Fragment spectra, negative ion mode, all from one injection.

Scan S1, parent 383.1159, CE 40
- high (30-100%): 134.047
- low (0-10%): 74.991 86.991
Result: S-adenosylhomocysteine, Nc1ncnc2c1ncn2C1OC(CSCCC(N)C(=O)O)C(O)C1O; C14H20N6O5S, [M-H]-. No standard was run. Class: 5'-deoxyribonucleosides. Estimated probability 0.95.
Possible structures for C14H20N6O5S [M-H]- (probability): S-adenosylhomocysteine, Nc1ncnc2c1ncn2C1OC(CSCCC(N)C(=O)O)C(O)C1O (0.95); other (0.05)

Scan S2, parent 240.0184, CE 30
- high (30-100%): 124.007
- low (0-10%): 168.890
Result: Ion C6H10NO7S-, likely [M-H]- of C6H11NO7S; structure open. Class: Fatty Acyls. Estimated probability 0.99.
Possible structures for C6H11NO7S [M-H]- (probability): O=C(CC(O)C(=O)O)NCCS(=O)(=O)O (in silico) (0.15); 2-(2-sulfoethylamino)butanedioic acid, O=C(O)CC(NCCS(=O)(=O)O)C(=O)O (0.06); O=C(O)CC(O)C(=O)NCCS(=O)(=O)O (in silico) (0.05); other (0.74)
Assigned peaks: 124.007 = C2H6NO3S-

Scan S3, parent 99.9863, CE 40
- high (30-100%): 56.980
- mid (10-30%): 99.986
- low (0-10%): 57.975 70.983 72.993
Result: Ion C3H2NOS-, likely [M-H]- of C3H3NOS; structure open. Estimated probability 1.00.
Possible structures for C3H3NOS [M-H]- (probability): Isothiazolinone, O=c1ccs[nH]1 (0.27); 3H-1,3-thiazol-2-one, O=c1[nH]ccs1 (0.08); other (0.65)
Assigned peaks: 56.980 = C2HS- (HNCO lost); 57.975 = CNS- (C2H2O lost); 99.986 = precursor

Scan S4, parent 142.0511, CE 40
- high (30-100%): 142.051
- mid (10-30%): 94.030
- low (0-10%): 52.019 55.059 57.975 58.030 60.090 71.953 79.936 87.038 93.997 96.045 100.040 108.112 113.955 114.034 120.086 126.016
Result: Composition C6H8NO3-; not identified further. Estimated probability 1.00.
Assigned peaks: 52.019 = C3H2N- (C3H6O3 lost); 58.030 = C2H4NO- (C4H4O2 lost); 94.030 = C5H4NO- (CH4O2 lost); 96.045 = C5H6NO- (CH2O2 lost); 142.051 = precursor

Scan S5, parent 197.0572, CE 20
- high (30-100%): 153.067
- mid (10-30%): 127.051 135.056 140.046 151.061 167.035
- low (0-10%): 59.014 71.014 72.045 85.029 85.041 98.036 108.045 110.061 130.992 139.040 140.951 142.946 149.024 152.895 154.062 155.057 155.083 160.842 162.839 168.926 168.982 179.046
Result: Composition C8H9N2O4-; not identified further. Estimated probability 0.98.
Assigned peaks: 72.045 = C3H6NO-; 110.061 = C6H8NO- (C2HNO3 lost); 127.051 = C5H7N2O2- (C3H2O2 lost); 135.056 = C7H7N2O- (CH2O3 lost); 153.067 = C7H9N2O2- (CO2 lost); 179.046 = C8H7N2O3- (H2O lost)

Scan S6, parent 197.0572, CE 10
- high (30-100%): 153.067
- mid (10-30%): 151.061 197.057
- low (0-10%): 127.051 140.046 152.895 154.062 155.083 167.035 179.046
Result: Composition C8H9N2O4-; not identified further. Estimated probability 0.98.
Assigned peaks: 153.067 = C7H9N2O2- (CO2 lost); 179.046 = C8H7N2O3- (H2O lost); 197.057 = precursor

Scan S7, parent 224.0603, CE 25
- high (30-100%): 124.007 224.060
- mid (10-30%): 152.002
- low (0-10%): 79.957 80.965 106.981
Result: Ion C7H14NO5S-, likely [M-H]- of C7H15NO5S; structure open. Class: Fatty Acyls. Estimated probability 0.98.
Possible structures for C7H15NO5S [M-H]- (probability): 2-[(2-hydroxy-3-methylbutanoyl)amino]ethanesulfonic acid, CC(C)C(O)C(=O)NCCS(=O)(=O)O (in silico) (0.09); CCCC(O)C(=O)NCCS(=O)(=O)O (in silico) (0.03); other (0.88)
Assigned peaks: 80.965 = HO3S-; 106.981 = C2H3O3S-; 124.007 = C2H6NO3S-; 152.002 = C3H6NO4S- (C4H8O lost); 224.060 = precursor

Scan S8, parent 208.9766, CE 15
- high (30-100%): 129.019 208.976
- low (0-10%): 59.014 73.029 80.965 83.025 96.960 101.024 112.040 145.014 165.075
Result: Ion C5H5O7S-, likely [M-H]- of C5H6O7S; structure open. Estimated probability 0.97.
Assigned peaks: 73.029 = C3H5O2-; 80.965 = HO3S-; 129.019 = C5H5O4- (SO3 lost); 145.014 = C5H5O5- (O2S lost); 208.976 = precursor

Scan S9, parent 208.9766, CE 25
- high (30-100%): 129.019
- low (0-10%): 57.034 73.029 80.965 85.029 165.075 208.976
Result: Ion C5H5O7S-, likely [M-H]- of C5H6O7S; structure open. Estimated probability 0.98.
Assigned peaks: 73.029 = C3H5O2-; 80.965 = HO3S-; 129.019 = C5H5O4- (SO3 lost); 208.976 = precursor

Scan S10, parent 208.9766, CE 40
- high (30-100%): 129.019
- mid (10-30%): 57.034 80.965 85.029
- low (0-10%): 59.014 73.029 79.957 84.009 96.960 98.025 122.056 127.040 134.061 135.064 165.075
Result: Ion C5H5O7S-, likely [M-H]- of C5H6O7S; structure open. Estimated probability 0.93.
Assigned peaks: 57.034 = C3H5O-; 73.029 = C3H5O2-; 80.965 = HO3S-; 85.029 = C4H5O2-; 129.019 = C5H5O4- (SO3 lost)

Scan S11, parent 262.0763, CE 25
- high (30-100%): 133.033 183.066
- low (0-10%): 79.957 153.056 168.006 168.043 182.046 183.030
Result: Ion C10H16NO5S-, likely [M-H]- of C10H17NO5S; structure open. Class: Carboxylic acids and derivatives. Estimated probability 0.97.
Possible structures for C10H17NO5S [M-H]- (probability): 5-(2-acetamido-2-carboxyethyl)sulfanylpentanoic acid, CC(=O)NC(CSCCCCC(=O)O)C(=O)O (0.39); 4-[(2R)-2-acetamido-2-carboxyethyl]sulfanylpentanoic acid, CC(=O)NC(CSC(C)CCC(=O)O)C(=O)O (0.04); other (0.57)
Assigned peaks: 133.033 = C5H9O2S-; 153.056 = C8H9O3-; 183.030 = C8H7O5- (C2H9NS lost); 183.066 = C9H11O4- (CH5NOS lost)

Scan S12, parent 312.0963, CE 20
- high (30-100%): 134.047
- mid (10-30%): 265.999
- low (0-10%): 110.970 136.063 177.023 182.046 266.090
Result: Composition C11H14N5O6-; not identified further. Estimated probability 0.97.
Assigned peaks: 266.090 = C10H12N5O4- (CH2O2 lost)

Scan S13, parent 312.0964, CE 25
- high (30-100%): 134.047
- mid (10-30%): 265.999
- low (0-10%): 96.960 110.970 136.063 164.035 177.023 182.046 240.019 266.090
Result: Composition C11H14N5O6-; not identified further. Estimated probability 0.97.
Assigned peaks: 136.063 = C5H6N5-; 266.090 = C10H12N5O4- (CH2O2 lost)

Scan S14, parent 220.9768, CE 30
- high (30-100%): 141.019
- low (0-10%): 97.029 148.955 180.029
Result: Ion C6H5O7S-, likely [M-H]- of C6H6O7S; structure open. Class: Organic sulfuric acids and derivatives. Estimated probability 0.95.
Possible structures for C6H6O7S [M-H]- (probability): O=S(=O)(O)Oc1cc(O)c(O)c(O)c1 (in silico) (0.06); O=S(=O)(O)Oc1ccc(O)c(O)c1O (in silico) (0.06); other (0.88)
Assigned peaks: 97.029 = C5H5O2-; 141.019 = C6H5O4- (SO3 lost); 148.955 = C3HO5S- (C3H4O2 lost)

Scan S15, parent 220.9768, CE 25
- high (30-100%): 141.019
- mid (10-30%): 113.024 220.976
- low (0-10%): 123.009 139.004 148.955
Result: Ion C6H5O7S-, likely [M-H]- of C6H6O7S; structure open. Class: Organic sulfuric acids and derivatives. Estimated probability 0.99.
Possible structures for C6H6O7S [M-H]- (probability): O=S(=O)(O)Oc1cc(O)c(O)c(O)c1 (in silico) (0.06); O=S(=O)(O)Oc1ccc(O)c(O)c1O (in silico) (0.06); other (0.88)
Assigned peaks: 113.024 = C5H5O3-; 141.019 = C6H5O4- (SO3 lost); 220.976 = precursor

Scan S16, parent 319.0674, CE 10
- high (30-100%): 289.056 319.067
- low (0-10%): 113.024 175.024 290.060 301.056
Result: Level 4: C12H15O10-.
Assigned peaks: 113.024 = C5H5O3-; 175.024 = C6H7O6-; 289.056 = C11H13O9- (CH2O lost); 301.056 = C12H13O9- (H2O lost); 319.067 = precursor

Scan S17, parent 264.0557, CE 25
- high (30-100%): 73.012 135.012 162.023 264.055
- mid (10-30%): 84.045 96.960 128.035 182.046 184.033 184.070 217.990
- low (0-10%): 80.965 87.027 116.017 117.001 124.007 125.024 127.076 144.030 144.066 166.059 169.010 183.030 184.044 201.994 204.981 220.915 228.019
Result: Ion C9H14NO6S-, likely [M-H]- of C9H15NO6S; structure open. Class: Carboxylic acids and derivatives. Estimated probability 0.99.
Assigned peaks: 73.012 = C3H5S-; 84.045 = C4H6NO-; 96.960 = HO4S-; 116.017 = C4H6NOS-; 124.007 = C2H6NO3S-; 128.035 = C5H6NO3-; 135.012 = C4H7O3S-; 144.030 = C5H6NO4-; 144.066 = C6H10NO3-; 162.023 = C5H8NO3S-; 182.046 = C8H8NO4- (CH6O2S lost); 184.044 = C8H10NO2S- (CH4O4 lost); 217.990 = C7H6O6S-•; 264.055 = precursor

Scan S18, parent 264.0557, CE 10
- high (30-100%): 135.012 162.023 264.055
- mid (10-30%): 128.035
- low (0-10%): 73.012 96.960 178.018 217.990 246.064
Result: Ion C9H14NO6S-, likely [M-H]- of C9H15NO6S; structure open. Class: Carboxylic acids and derivatives. Estimated probability 0.96.
Assigned peaks: 96.960 = HO4S-; 128.035 = C5H6NO3-; 135.012 = C4H7O3S-; 162.023 = C5H8NO3S-; 264.055 = precursor

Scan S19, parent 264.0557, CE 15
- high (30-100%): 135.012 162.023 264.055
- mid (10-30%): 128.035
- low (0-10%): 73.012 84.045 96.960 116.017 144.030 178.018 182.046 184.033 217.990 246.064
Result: Composition C9H14NO6S-; not identified further. Class: Carboxylic acids and derivatives. Estimated probability 1.00.
Assigned peaks: 73.012 = C3H5S-; 96.960 = HO4S-; 128.035 = C5H6NO3-; 135.012 = C4H7O3S-; 162.023 = C5H8NO3S-; 264.055 = precursor

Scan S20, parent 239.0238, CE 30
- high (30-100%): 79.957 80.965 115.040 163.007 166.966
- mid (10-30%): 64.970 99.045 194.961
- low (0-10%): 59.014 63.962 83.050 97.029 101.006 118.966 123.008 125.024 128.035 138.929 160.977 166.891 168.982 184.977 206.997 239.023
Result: Ion C7H11O7S-, likely [M-H]- of C7H12O7S; structure open. Estimated probability 0.92.
Assigned peaks: 59.014 = C2H3O2-; 64.970 = HO2S-; 80.965 = HO3S-; 99.045 = C5H7O2-; 115.040 = C5H7O3-; 163.007 = C5H7O4S- (C2H4O3 lost); 166.966 = C3H3O6S- (C4H8O lost); 194.961 = C4H3O7S- (C3H8 lost); 206.997 = C6H7O6S- (CH4O lost); 239.023 = precursor

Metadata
Study organism: Homo sapiens
Data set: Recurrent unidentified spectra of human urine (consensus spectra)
